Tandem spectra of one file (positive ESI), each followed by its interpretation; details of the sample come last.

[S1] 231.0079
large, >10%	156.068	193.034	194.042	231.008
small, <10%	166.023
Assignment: Unknown. tR 4.6 min.

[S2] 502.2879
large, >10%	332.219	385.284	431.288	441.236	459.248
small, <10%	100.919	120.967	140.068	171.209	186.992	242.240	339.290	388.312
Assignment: Unknown. tR 5.2 min.

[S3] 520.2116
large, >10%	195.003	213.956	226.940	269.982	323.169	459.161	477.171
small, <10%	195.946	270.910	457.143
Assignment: Not annotated. tR 5.1 min.

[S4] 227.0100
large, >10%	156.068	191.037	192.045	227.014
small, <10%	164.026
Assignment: Not annotated. tR 4.6 min.

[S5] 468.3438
large, >10%	86.097	112.112 [C7H14N+]	153.128 [C10H17O+]	154.159 [C10H20N+]	158.118 [C8H16NO2+]	203.139 [C9H19N2O3+]	225.196 [C13H25N2O+]	238.217 [C15H28NO+]	253.191 [C14H25N2O2+]	256.227 [C15H30NO2+]	266.211 [C16H28NO2+]	271.202 [C14H27N2O3+]	284.222 [C16H30NO3+]	327.264 [C18H35N2O3+]	440.349 [C24H46N3O4+ (loss of CO)]
small, <10%	170.154 [C10H20NO+]	355.259 [C19H35N2O4+]	397.308 [C22H41N2O4+ (loss of C3H5NO)]
Assignment: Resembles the [M+H]+ spectrum of Xefoampeptide B (CCCCCCCC1CC(=O)NC(CC(C)C)C(=O)NC(CC(C)C)C(=O)NC(C(C)C)C(=O)O1, m/z 496.3745); the precursor differs by -C2H4. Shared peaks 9, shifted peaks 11. Ion C25H46N3O5+, neutral C25H45N3O5. The scaffold is a hypothesis. tR 5.1 min.

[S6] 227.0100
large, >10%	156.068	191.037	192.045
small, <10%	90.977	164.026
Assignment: Not annotated. tR 4.7 min.

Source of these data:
Organisms in the study include: Pseudomonas, Bacillus
Mass spectrometer: Q Exactive
Sample: time: 72 hours; strain: 1606
Study: Pseud Bac timecourse
